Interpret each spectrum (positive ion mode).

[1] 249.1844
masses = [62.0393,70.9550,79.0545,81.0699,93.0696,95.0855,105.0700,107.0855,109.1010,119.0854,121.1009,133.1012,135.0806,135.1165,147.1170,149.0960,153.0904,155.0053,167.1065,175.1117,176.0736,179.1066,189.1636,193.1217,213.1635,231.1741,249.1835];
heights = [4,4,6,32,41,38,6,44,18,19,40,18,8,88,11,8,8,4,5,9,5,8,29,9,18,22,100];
label = ["","","C6H7+","C6H9+","C7H9+","C7H11+","C8H9+","C8H11+","C8H13+","C9H11+","C9H13+","C10H13+","C9H11O+","C10H15+","C11H15+","C10H13O+","C9H13O2+","","C10H15O2+","C12H15O+","","C11H15O2+","C14H21+","C12H17O2+","C16H21+","C16H23O+","C16H25O2+ (precursor)"]
What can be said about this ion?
Ion formula C16H25O2+; adduct and structure open. RT = 403 s

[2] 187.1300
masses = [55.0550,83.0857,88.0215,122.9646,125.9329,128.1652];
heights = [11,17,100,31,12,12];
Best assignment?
Unknown. RT = 417 s

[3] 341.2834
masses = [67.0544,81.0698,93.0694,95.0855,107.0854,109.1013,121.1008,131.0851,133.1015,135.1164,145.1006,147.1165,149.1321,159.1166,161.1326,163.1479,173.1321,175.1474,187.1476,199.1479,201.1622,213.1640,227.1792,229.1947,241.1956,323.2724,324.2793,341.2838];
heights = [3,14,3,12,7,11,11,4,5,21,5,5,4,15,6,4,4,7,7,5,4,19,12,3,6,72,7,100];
label = ["C5H7+","C6H9+","C7H9+","C7H11+","C8H11+","C8H13+","C9H13+","C10H11+","C10H13+","C10H15+","C11H13+","C11H15+","C11H17+","C12H15+","C12H17+","C12H19+","C13H17+","C13H19+","C14H19+","C15H19+","","C16H21+","C17H23+","C17H25+","C18H25+","C24H35+","","C24H37O+ (precursor)"]
Annotation?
Ion formula C24H37O+; adduct and structure open. Likely class: Steroids and steroid derivatives. RT = 396 s.
Ranked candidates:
  CC(CCC=O)C1CCC2C3CCC4CC(O)CCC4(C)C3=CCC12C as [M+H-H2O]+ 0.04
  CC(=O)CCCC1CCC2C3CC=C4CC(O)CCC4(C)C3CCC12C as [M+H-H2O]+ 0.03
  Lithocholic acid, CC(CCC(=O)O)C1CCC2C3CCC4CC(O)CCC4(C)C3CCC12C as [M+H-2H2O]+ 0.03
  something else 0.90

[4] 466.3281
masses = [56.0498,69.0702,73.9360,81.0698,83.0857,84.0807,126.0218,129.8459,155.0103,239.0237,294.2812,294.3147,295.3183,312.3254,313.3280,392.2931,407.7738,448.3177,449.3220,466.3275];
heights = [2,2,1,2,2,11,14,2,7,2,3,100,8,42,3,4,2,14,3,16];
label = ["","","","","","C5H10N+","","","C3H8O5P+","","","C20H40N+","","C20H42NO+","","","","C23H47NO5P+","","C23H49NO6P+ (precursor)"]
Annotation?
Ion C23H49NO6P+, likely [M+H]+ of C23H48NO6P; structure open. Likely class: Glycerophospholipids. RT = 421 s.
Ranked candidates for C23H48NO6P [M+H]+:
  CCCCCCCCC=CCCCCCCCCNCCOP(=O)(O)OCC(O)CO (in silico) 0.15
  something else 0.85

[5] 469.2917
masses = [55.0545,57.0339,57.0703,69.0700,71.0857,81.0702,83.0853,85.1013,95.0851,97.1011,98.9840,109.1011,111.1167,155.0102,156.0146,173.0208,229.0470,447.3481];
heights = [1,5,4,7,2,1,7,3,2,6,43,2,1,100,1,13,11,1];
label = ["","C3H5O+","C4H9+","C5H9+","","","C6H11+","","","C7H13+","H4O4P+","","","C3H8O5P+","","C3H10O6P+","C6H14O7P+",""]
What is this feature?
[M+H]+ of LPG O-16:1, C22H45O8P. RT = 405 s

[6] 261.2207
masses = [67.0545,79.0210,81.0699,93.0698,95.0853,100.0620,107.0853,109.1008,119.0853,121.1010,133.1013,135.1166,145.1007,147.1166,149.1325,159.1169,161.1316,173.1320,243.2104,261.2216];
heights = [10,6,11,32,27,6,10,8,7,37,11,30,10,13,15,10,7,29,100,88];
label = ["C5H7+","","C6H9+","C7H9+","C7H11+","","C8H11+","C8H13+","C9H11+","C9H13+","C10H13+","C10H15+","C11H13+","C11H15+","C11H17+","C12H15+","C12H17+","C13H17+","C18H27+","C18H29O+ (precursor)"]
Annotation?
Ion formula C18H29O+; adduct and structure open. Likely class: Fatty Acyls. RT = 448 s

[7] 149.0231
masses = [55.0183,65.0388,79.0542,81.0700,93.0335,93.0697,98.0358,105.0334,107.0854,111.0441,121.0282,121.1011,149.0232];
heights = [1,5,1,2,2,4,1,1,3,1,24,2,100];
label = ["","C5H5+","","","C6H5O+","","","","","","C7H5O2+","","C8H5O3+ (precursor)"]
Annotation?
Ion formula C8H5O3+; adduct and structure open. RT = 403 s

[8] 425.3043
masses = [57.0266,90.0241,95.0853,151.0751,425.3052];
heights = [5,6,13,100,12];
label = ["","","C7H11+","C9H11O2+","C28H41O3+ (precursor)"]
Annotation?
Ion formula C28H41O3+; adduct and structure open. RT = 456 s.
Ranked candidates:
  CCCCCc1cc(OC(=O)C23CC(C)(C2)C3)c2c(c1)OC(C)(C)C1CCC(C)CC21 as [M+H]+ 0.07
  atomaric acid, COc1cc(C)c(O)c(CC2(C)C(C)CCC3(C)C(CCC(=O)O)C(=C(C)C)CCC23)c1 as [M+H-H2O]+ 0.03
  something else 0.90

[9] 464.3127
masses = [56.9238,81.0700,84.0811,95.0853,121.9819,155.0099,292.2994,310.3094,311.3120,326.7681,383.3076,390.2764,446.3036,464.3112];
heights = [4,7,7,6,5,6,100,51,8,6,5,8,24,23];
label = ["","C6H9+","C5H10N+","C7H11+","","C3H8O5P+","C20H38N+","C20H40NO+","","","","C20H41NO4P+","C23H45NO5P+","C23H47NO6P+ (precursor)"]
Which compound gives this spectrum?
[M+H]+ of LPE O-18:2, C23H46NO6P. RT = 393 s

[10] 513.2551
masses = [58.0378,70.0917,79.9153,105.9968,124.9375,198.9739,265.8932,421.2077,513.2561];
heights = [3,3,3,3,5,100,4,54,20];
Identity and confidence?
Unassigned. RT = 400 s

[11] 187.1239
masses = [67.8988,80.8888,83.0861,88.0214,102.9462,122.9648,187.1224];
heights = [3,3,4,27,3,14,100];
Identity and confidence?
No confident match or formula. RT = 455 s

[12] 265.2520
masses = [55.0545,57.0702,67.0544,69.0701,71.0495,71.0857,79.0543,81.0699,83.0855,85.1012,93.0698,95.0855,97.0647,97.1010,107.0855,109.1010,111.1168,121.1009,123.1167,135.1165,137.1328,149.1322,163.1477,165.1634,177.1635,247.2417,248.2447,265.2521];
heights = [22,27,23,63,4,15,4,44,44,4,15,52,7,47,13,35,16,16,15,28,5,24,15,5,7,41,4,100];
label = ["C4H7+","C4H9+","C5H7+","C5H9+","C4H7O+","C5H11+","C6H7+","C6H9+","C6H11+","C6H13+","C7H9+","C7H11+","C6H9O+","C7H13+","C8H11+","C8H13+","C8H15+","C9H13+","C9H15+","C10H15+","C10H17+","C11H17+","C12H19+","C12H21+","C13H21+","C18H31+","","C18H33O+ (precursor)"]
Identity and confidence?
Lipid FA 18:1 (C18H34O2, [M+H-H2O]+), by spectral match. Compound class: fatty acid. RT = 412 s

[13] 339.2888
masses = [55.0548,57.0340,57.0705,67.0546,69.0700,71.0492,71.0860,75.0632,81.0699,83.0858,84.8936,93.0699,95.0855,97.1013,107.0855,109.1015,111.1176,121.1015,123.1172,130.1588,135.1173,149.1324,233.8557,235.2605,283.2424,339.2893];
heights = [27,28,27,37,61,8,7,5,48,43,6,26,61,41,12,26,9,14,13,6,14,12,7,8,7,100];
label = ["C4H7+","C3H5O+","C4H9+","C5H7+","C5H9+","C4H7O+","C5H11+","","C6H9+","C6H11+","","C7H9+","C7H11+","C7H13+","C8H11+","C8H13+","C8H15+","C9H13+","C9H15+","","C10H15+","C11H17+","","","","C21H39O3+ (precursor)"]
What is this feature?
Ion C21H39O3+, likely [M+H-H2O]+ of C21H40O4; structure open. Likely class: Glycerolipids. RT = 393 s

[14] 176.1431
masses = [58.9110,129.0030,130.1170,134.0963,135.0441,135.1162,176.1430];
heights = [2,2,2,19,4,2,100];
label = ["","","","C9H12N+","","C10H15+","C12H18N+ (precursor)"]
Annotation?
Ion formula C12H18N+; adduct and structure open. RT = 415 s

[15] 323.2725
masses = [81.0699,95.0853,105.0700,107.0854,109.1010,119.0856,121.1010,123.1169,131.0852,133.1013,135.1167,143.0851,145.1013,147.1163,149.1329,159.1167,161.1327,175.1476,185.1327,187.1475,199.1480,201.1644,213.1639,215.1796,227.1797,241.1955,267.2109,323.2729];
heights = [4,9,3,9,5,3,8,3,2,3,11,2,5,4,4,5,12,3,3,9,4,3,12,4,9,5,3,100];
label = ["C6H9+","C7H11+","C8H9+","C8H11+","C8H13+","C9H11+","C9H13+","C9H15+","C10H11+","C10H13+","C10H15+","C11H11+","C11H13+","C11H15+","C11H17+","C12H15+","C12H17+","C13H19+","C14H17+","C14H19+","C15H19+","C15H21+","C16H21+","C16H23+","C17H23+","C18H25+","C20H27+","C24H35+ (precursor)"]
Identity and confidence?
Ion formula C24H35+; adduct and structure open. RT = 396 s

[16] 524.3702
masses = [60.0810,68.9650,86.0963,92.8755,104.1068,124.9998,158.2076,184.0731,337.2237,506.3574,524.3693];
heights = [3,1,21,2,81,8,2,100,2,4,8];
label = ["","","C5H12N+","","C5H14NO+","C2H6O4P+","","C5H15NO4P+","","","C26H55NO7P+ (precursor)"]
Annotation?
Level 3: LPC 18:0 | C26H54NO7P | [M+H]+. RT = 415 s

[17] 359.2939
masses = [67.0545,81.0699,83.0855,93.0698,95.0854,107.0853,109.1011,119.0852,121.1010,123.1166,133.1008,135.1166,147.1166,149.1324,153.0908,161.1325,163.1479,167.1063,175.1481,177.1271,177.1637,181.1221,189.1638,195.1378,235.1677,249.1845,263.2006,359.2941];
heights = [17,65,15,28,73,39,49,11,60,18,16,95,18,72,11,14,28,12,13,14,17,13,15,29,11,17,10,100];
label = ["C5H7+","C6H9+","C6H11+","C7H9+","C7H11+","C8H11+","C8H13+","C9H11+","C9H13+","C9H15+","C10H13+","C10H15+","C11H15+","C11H17+","C9H13O2+","C12H17+","C12H19+","C10H15O2+","C13H19+","C12H17O+","C13H21+","C11H17O2+","C14H21+","C12H19O2+","","C16H25O2+","C17H27O2+","C24H39O2+ (precursor)"]
Best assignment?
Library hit: Lithocholic acid; C24H40O3; [M+H-H2O]+; CC(CCC(=O)O)C1CCC2C3CCC4CC(O)CCC4(C)C3CCC12C. Class: Steroids and steroid derivatives. RT = 396 s

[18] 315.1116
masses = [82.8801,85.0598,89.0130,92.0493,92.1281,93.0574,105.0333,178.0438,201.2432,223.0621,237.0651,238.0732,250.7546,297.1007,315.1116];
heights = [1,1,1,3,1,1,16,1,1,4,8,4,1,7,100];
label = ["","","","C6H6N+","","","C7H5O+","","","C14H9NO2+•","C14H9N2O2+","C14H10N2O2+•","","C20H13N2O+","C20H15N2O2+ (precursor)"]
What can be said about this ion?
Ion C20H15N2O2+, likely [M+H]+ of C20H14N2O2; structure open. Likely class: Anthracenes. RT = 394 s.
Ranked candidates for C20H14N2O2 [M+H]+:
  1-amino-4-anilinoanthracene-9,10-dione, Nc1ccc(Nc2ccccc2)c2c1C(=O)c1ccccc1C2=O 0.48
  something else 0.52

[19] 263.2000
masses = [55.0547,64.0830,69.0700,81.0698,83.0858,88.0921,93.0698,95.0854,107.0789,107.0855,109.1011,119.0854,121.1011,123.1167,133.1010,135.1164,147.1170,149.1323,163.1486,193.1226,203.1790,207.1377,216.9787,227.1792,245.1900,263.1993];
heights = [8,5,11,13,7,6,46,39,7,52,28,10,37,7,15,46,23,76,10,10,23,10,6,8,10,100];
label = ["C4H7+","","C5H9+","C6H9+","C6H11+","","C7H9+","C7H11+","","C8H11+","C8H13+","C9H11+","C9H13+","C9H15+","C10H13+","C10H15+","C11H15+","C11H17+","C12H19+","C12H17O2+","C15H23+","C13H19O2+","","C17H23+","C17H25O+","C17H27O2+ (precursor)"]
Annotation?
Ion formula C17H27O2+; adduct and structure open. RT = 404 s

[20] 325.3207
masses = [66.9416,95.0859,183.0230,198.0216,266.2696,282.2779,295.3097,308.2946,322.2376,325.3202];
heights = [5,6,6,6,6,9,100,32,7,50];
label = ["","C7H11+","","","","C18H36NO+","C19H39N2+","C20H38NO+","","C20H41N2O+ (precursor)"]
Annotation?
Ion formula C20H41N2O+; adduct and structure open. RT = 392 s

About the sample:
Source: Rattus
MS platform: Q Exactive
Study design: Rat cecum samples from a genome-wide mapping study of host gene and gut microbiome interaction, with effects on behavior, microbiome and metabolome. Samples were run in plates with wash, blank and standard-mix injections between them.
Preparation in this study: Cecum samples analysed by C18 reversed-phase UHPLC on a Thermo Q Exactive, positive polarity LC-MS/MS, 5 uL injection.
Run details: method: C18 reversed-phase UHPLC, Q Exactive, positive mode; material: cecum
Data set: SEED - Rat Cecum
